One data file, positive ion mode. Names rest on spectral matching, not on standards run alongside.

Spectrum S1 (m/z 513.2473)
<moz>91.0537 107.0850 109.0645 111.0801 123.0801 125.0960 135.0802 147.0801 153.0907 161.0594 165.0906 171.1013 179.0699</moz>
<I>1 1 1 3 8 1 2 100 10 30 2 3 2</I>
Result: Formula C29H36O8 ([M+H]+), rings plus double bonds: 12. No structure assigned. RT 293 s.
Peaks: 123.0801 C8H11O+; 147.0801 C10H11O+; 153.0907 C9H13O2+; 161.0594 C10H9O2+

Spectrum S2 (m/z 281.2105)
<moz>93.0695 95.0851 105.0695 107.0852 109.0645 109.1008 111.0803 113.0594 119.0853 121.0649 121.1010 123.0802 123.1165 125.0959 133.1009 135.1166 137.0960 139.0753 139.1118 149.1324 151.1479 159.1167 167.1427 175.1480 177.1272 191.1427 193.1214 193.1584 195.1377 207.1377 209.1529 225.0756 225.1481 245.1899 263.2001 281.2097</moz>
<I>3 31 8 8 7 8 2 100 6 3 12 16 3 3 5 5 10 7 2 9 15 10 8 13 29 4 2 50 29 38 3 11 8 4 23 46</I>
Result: The ion is C17H29O3+. RT 298 s.
Peaks: 95.0851 C7H11+; 105.0695 C8H9+; 107.0852 C8H11+; 109.0645 C7H9O+; 109.1008 C8H13+; 113.0594 C6H9O2+; 119.0853 C9H11+; 121.1010 C9H13+; 123.0802 C8H11O+; 133.1009 C10H13+; 135.1166 C10H15+; 137.0960 C9H13O+; 139.0753 C8H11O2+; 149.1324 C11H17+; 151.1479 C11H19+; 167.1427 C11H19O+; 175.1480 C13H19+; 177.1272 C12H17O+; 193.1584 C13H21O+ (loss of C4H8O2); 195.1377 C12H19O2+ (loss of C5H10O); 207.1377 C13H19O2+ (loss of C4H10O); 225.1481 C13H21O3+ (loss of C4H8); 245.1899 C17H25O+ (loss of 2 H2O); 263.2001 C17H27O2+ (loss of H2O); 281.2097 C17H29O3+ (precursor)

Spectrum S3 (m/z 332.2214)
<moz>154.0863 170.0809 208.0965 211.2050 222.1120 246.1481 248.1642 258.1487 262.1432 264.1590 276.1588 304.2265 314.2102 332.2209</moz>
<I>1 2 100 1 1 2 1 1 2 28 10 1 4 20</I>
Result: The ion is C20H30NO3+. RT 306 s.
Peaks: 208.0965 C11H14NO3+; 264.1590 C15H22NO3+ (loss of C5H8); 276.1588 C16H22NO3+ (loss of C4H8); 314.2102 C20H28NO2+ (loss of H2O); 332.2209 C20H30NO3+ (precursor)

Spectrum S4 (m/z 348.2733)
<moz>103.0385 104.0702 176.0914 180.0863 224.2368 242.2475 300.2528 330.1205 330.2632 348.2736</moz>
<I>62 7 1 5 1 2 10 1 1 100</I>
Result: Best ion formula, uncertain: C18H38NO5+. RT 332 s.
Peaks: 103.0385 C4H7O3+; 104.0702 C4H10NO2+; 180.0863 C6H14NO5+; 300.2528 C17H34NO3+ (loss of CH4O2); 348.2736 C18H38NO5+ (precursor)

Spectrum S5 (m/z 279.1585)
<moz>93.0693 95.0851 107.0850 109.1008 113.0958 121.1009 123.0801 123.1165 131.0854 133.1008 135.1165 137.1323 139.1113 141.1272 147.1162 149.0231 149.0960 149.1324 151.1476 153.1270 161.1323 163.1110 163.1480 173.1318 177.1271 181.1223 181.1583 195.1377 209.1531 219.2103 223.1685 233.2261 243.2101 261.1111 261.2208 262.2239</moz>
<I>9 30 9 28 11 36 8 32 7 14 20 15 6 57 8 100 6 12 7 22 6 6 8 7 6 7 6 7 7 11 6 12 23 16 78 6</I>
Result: Ion C16H23O4+, likely [M+H]+ of C16H22O4; structure open. Class: Benzene and substituted derivatives. RT 369 s.
Candidates for C16H22O4 [M+H]+, with the chance of each: Octyl hydrogen phthalate, CCCCCCCCOC(=O)c1ccccc1C(=O)O (16%); Dibutyl phthalate, CCCCOC(=O)c1ccccc1C(=O)OCCCC (5%); Diisobutyl phthalate, CC(C)COC(=O)c1ccccc1C(=O)OCC(C)C (4%); MEHP, CCCCC(CC)COC(=O)c1ccccc1C(=O)O (4%); something else (71%)
Peaks: 93.0693 C7H9+; 95.0851 C7H11+; 107.0850 C8H11+; 109.1008 C8H13+; 113.0958 C7H13O+; 121.1009 C9H13+; 123.0801 C8H11O+; 123.1165 C9H15+; 131.0854 C10H11+; 133.1008 C10H13+; 135.1165 C10H15+; 137.1323 C10H17+; 139.1113 C9H15O+; 141.1272 C9H17O+; 147.1162 C11H15+; 149.0231 C8H5O3+; 149.0960 C10H13O+; 149.1324 C11H17+; 151.1476 C11H19+; 153.1270 C10H17O+; 161.1323 C12H17+; 163.1110 C11H15O+; 163.1480 C12H19+; 173.1318 C13H17+; 177.1271 C12H17O+; 181.1223 C11H17O2+ (loss of C5H6O2); 181.1583 C12H21O+ (loss of C4H2O3); 195.1377 C12H19O2+ (loss of C4H4O2); 209.1531 C13H21O2+ (loss of C3H2O2); 223.1685 C14H23O2+ (loss of C2O2)

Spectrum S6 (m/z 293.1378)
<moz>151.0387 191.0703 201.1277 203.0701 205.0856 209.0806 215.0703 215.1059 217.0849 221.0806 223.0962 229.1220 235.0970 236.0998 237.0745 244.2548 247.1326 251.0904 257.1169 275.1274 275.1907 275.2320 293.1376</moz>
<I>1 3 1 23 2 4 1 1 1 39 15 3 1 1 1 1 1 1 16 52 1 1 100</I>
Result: The ion is C16H21O5+. RT 373 s.
Peaks: 191.0703 C11H11O3+; 203.0701 C12H11O3+ (loss of C4H10O2); 209.0806 C11H13O4+ (loss of C5H8O); 221.0806 C12H13O4+ (loss of C4H8O); 223.0962 C12H15O4+ (loss of C4H6O); 229.1220 C15H17O2+ (loss of CH2O2 + H2O); 257.1169 C16H17O3+ (loss of 2 H2O); 275.1274 C16H19O4+ (loss of H2O); 293.1376 C16H21O5+ (precursor)

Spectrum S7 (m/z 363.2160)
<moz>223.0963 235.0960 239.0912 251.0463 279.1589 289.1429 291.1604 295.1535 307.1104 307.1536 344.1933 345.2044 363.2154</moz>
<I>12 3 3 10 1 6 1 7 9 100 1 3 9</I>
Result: Ion C21H31O5+, likely [M+H]+ of C21H30O5; structure open. RT 409 s.
Candidates for C21H30O5 [M+H]+, with the chance of each: CC(C)=CCc1c(O)c2c(c(C(=O)CC(C)C)c1O)OC(C(C)(C)O)C2 (8%); CCC(C)C(=O)c1c(O)c(CC=C(C)C)c(O)c(CC2OC2(C)C)c1O (6%); something else (86%)
Peaks: 223.0963 C12H15O4+; 289.1429 C17H21O4+ (loss of C4H10O); 295.1535 C16H23O5+ (loss of C5H8); 307.1536 C17H23O5+ (loss of C4H8); 363.2154 C21H31O5+ (precursor)

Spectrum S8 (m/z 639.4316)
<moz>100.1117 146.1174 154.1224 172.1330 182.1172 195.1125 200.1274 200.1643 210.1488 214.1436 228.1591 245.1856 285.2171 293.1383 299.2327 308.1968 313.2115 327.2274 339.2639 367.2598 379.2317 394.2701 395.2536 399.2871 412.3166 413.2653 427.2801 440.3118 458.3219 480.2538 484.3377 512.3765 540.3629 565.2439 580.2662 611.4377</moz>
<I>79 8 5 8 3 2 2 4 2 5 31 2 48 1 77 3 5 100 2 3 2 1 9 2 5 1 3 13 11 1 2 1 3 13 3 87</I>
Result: Ion C33H59N4O8+, likely [M+H]+ of C33H58N4O8; structure open. Class: Peptidomimetics. RT 419 s.
Candidates for C33H58N4O8 [M+H]+, with the chance of each: Sporidesmolide-I, CC(C)CC1N=C(O)C(C(C)C)N=C(O)C(C(C)C)OC(=O)C(CC(C)C)N(C)C(=O)C(C(C)C)N=C(O)C(C(C)C)OC1=O (30%); CC(C)CC1NC(=O)C(C(C)C)NC(=O)CC(C)COC(=O)C(CC(C)C)N(C)C(=O)C(C(C)C)NC(=O)C(C(C)C)OC1=O (15%); something else (55%)
Peaks: 100.1117 C6H14N+; 146.1174 C7H16NO2+; 154.1224 C9H16NO+; 172.1330 C9H18NO2+; 214.1436 C11H20NO3+; 228.1591 C12H22NO3+; 285.2171 C15H29N2O3+; 299.2327 C16H31N2O3+; 313.2115 C16H29N2O4+; 327.2274 C17H31N2O4+; 395.2536 C21H35N2O5+; 412.3166 C22H42N3O4+; 440.3118 C23H42N3O5+; 458.3219 C23H44N3O6+; 611.4377 C32H59N4O7+ (loss of CO)

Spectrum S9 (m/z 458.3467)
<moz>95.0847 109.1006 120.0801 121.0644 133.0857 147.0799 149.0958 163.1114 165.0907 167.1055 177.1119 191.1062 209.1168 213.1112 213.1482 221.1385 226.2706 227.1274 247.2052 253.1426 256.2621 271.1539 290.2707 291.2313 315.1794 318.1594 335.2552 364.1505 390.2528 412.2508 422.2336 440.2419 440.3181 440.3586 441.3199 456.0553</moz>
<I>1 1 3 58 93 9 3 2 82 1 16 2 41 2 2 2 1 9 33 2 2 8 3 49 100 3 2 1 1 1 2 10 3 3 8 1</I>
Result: Ion C25H48NO6+, likely [M+NH4]+ of C25H44O6; structure open. Class: Benzene and substituted derivatives. RT 426 s.
Candidates for C25H44O6 [M+NH4]+, with the chance of each: CCCCCCC(C)(C)c1ccc(OCCOCCOCCOCCOCCO)cc1 (43%); CCCCCCCCCc1ccc(OCCOCCOCCOCCOCCO)cc1 (11%); CCCCCC(C)(CC)c1ccc(OCCOCCOCCOCCOCCO)cc1 (4%); CCC(C)CCC(CC)c1ccc(OCCOCCOCCOCCOCCO)cc1 (4%); something else (38%)
Peaks: 121.0644 C8H9O+; 147.0799 C10H11O+; 165.0907 C10H13O2+; 209.1168 C12H17O3+; 227.1274 C12H19O4+; 247.2052 C17H27O+; 271.1539 C14H23O5+; 315.1794 C16H27O6+; 441.3199 C25H45O6+ (loss of NH3)

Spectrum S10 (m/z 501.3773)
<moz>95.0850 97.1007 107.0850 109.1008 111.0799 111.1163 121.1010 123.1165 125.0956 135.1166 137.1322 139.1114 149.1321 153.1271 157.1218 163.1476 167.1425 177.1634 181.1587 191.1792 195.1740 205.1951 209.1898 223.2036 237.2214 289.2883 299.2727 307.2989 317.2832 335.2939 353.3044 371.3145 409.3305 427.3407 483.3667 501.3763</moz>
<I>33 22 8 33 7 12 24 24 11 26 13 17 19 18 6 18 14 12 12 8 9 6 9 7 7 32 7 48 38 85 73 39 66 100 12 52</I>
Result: C28H53O7+ fits the precursor and fragments; [M+H]+ of C28H52O7. Structure not assigned. RT 448 s.
Peaks: 95.0850 C7H11+; 97.1007 C7H13+; 107.0850 C8H11+; 109.1008 C8H13+; 111.0799 C7H11O+; 111.1163 C8H15+; 121.1010 C9H13+; 123.1165 C9H15+; 125.0956 C8H13O+; 135.1166 C10H15+; 137.1322 C10H17+; 139.1114 C9H15O+; 149.1321 C11H17+; 153.1271 C10H17O+; 157.1218 C9H17O2+; 163.1476 C12H19+; 167.1425 C11H19O+; 177.1634 C13H21+; 181.1587 C12H21O+; 191.1792 C14H23+; 195.1740 C13H23O+; 205.1951 C15H25+; 209.1898 C14H25O+; 237.2214 C16H29O+; 289.2883 C21H37+; 307.2989 C21H39O+; 335.2939 C22H39O2+; 353.3044 C22H41O3+; 371.3145 C22H43O4+; 409.3305 C25H45O4+ (loss of C3H8O3); 427.3407 C25H47O5+ (loss of C3H6O2); 483.3667 C28H51O6+ (loss of H2O); 501.3763 C28H53O7+ (precursor)

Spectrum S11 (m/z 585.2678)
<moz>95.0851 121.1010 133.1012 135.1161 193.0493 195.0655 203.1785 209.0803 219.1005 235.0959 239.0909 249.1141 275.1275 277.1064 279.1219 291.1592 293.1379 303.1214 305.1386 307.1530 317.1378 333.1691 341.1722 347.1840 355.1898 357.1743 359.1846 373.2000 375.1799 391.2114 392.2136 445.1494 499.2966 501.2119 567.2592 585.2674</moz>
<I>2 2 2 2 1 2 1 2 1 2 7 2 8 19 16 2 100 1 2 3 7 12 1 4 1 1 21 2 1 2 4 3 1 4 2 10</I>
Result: The ion is best explained as C32H41O10+. RT 522 s.
Peaks: 239.0909 C12H15O5+; 275.1275 C16H19O4+; 277.1064 C15H17O5+; 279.1219 C15H19O5+; 293.1379 C16H21O5+; 317.1378 C18H21O5+; 333.1691 C19H25O5+; 347.1840 C20H27O5+; 359.1846 C21H27O5+; 501.2119 C27H33O9+ (loss of C5H8O); 585.2674 C32H41O10+ (precursor)

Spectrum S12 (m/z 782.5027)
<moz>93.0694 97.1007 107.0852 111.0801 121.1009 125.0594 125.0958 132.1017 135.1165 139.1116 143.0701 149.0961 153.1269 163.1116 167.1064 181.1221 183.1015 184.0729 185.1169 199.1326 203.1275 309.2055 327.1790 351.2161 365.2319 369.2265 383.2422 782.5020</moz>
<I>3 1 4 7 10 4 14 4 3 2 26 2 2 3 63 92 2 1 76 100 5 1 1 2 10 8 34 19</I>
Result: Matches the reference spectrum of Dinactin. Formula C42H68O12, ion [M+NH4]+, structure CCC1CC2CCC(O2)C(C)C(=O)OC(C)CC2CCC(O2)C(C)C(=O)OC(CC)CC2CCC(O2)C(C)C(=O)OC(C)CC2CCC(O2)C(C)C(=O)O1. Class: Phenylpropanoids and polyketides / Macrolides and analogues. RT 563 s.
Peaks: 93.0694 C7H9+; 111.0801 C7H11O+; 121.1009 C9H13+; 125.0958 C8H13O+; 143.0701 C7H11O3+; 163.1116 C11H15O+; 167.1064 C10H15O2+; 181.1221 C11H17O2+; 185.1169 C10H17O3+; 199.1326 C11H19O3+; 203.1275 C10H19O4+; 365.2319 C21H33O5+; 369.2265 C20H33O6+; 383.2422 C21H35O6+; 782.5020 C42H72NO12+ (precursor)

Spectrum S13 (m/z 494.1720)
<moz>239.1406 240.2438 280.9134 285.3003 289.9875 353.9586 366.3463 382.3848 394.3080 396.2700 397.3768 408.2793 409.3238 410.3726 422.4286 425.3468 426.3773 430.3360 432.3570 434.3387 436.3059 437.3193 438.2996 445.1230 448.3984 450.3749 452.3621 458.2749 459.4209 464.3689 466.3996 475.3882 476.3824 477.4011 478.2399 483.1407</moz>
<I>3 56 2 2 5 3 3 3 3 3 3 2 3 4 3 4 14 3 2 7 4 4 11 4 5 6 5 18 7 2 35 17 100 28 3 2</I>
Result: No annotation. RT 575 s.

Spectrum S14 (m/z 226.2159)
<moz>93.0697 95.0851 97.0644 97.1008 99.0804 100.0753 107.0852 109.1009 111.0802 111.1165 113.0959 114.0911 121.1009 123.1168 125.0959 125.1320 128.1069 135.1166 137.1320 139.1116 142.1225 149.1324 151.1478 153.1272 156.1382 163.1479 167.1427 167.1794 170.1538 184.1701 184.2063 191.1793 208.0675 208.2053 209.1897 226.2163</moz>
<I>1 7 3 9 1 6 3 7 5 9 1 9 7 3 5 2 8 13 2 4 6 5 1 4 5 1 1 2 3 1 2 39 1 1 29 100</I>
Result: The ion is C14H28NO+. Class: Fatty Acyls. RT 595 s.
Peaks: 95.0851 C7H11+; 97.0644 C6H9O+; 97.1008 C7H13+; 100.0753 C5H10NO+; 107.0852 C8H11+; 109.1009 C8H13+; 111.0802 C7H11O+; 111.1165 C8H15+; 114.0911 C6H12NO+; 121.1009 C9H13+; 123.1168 C9H15+; 125.0959 C8H13O+; 125.1320 C9H17+; 128.1069 C7H14NO+ (loss of C7H14); 137.1320 C10H17+ (loss of C4H11NO); 139.1116 C9H15O+ (loss of C5H13N); 142.1225 C8H16NO+ (loss of C6H12); 149.1324 C11H17+ (loss of C3H11NO); 153.1272 C10H17O+ (loss of C4H11N); 156.1382 C9H18NO+ (loss of C5H10); 167.1794 C12H23+ (loss of C2H5NO); 170.1538 C10H20NO+ (loss of C4H8); 184.2063 C12H26N+ (loss of C2H2O); 191.1793 C14H23+ (loss of H2O + NH3); 209.1897 C14H25O+ (loss of NH3); 226.2163 C14H28NO+ (precursor)

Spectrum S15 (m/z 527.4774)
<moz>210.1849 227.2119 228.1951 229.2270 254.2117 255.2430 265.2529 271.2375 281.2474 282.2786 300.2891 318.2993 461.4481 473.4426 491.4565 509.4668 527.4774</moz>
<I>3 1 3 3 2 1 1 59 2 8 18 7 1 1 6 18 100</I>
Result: Ion C31H63N2O4+, likely [M+H]+ of C31H62N2O4; structure open. RT 615 s.
Peaks: 210.1849 C13H24NO+; 228.1951 C13H26NO2+; 229.2270 C13H29N2O+; 271.2375 C15H31N2O2+; 282.2786 C18H36NO+; 300.2891 C18H38NO2+; 318.2993 C18H40NO3+; 491.4565 C31H59N2O2+ (loss of 2 H2O); 509.4668 C31H61N2O3+ (loss of H2O); 527.4774 C31H63N2O4+ (precursor)

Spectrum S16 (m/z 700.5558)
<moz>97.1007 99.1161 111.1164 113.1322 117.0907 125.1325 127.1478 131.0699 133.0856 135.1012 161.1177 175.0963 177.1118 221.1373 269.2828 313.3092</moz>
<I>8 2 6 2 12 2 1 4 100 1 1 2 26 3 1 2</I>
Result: Ion C36H78NO11+, likely [M+NH4]+ of C36H74O11; structure open. Class: Organooxygen compounds. RT 618 s.
Candidates for C36H74O11 [M+NH4]+, with the chance of each: CCCCCCCCCCCCCCCCOCCOCCOCCOCCOCCOCCOCCOCCOCCOCCO (50%); something else (50%)
Peaks: 97.1007 C7H13+; 111.1164 C8H15+; 117.0907 C6H13O2+; 133.0856 C6H13O3+; 177.1118 C8H17O4+

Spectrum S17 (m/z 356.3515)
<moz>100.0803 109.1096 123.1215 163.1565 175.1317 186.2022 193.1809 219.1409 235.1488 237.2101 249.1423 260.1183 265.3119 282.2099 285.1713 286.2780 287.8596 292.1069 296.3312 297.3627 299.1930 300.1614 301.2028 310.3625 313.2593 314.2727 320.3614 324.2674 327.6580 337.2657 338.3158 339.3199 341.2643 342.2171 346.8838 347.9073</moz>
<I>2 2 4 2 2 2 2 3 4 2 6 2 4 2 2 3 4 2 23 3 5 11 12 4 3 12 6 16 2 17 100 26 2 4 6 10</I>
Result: The ion is C22H46NO2+. RT 660 s.
Peaks: 296.3312 C20H42N+ (loss of C2H4O2)

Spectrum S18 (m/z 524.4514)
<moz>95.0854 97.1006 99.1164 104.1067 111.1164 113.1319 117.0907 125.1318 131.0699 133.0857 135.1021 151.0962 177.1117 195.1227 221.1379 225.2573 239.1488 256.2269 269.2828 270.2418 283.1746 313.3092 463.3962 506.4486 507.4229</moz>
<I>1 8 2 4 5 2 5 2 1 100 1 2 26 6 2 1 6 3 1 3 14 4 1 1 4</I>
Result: Ion C28H62NO7+, likely [M+NH4]+ of C28H58O7; structure open. Class: Organooxygen compounds. RT 671 s.
Candidates for C28H58O7 [M+NH4]+, with the chance of each: CCCCCCCCCCCCCCCCOCCOCCOCCOCCOCCOCCO (47%); something else (53%)
Peaks: 97.1006 C7H13+; 111.1164 C8H15+; 117.0907 C6H13O2+; 195.1227 C8H19O5+; 239.1488 C10H23O6+; 283.1746 C12H27O7+

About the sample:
Source given for the study: soil microbial community
MS platform: LTQ Orbitrap Velos Pro
Study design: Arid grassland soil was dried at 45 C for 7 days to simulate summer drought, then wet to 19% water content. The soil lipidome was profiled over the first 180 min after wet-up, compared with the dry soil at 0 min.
Run details: treatment: rewetting with water to 19% gravimetric water; time: 10 min after wet-up; method: LC-MS/MS positive mode, reversed-phase lipidomics; material: arid grassland soil
Project: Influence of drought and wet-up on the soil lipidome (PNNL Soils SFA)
Tags: soil lipidomics, drought, wet-up
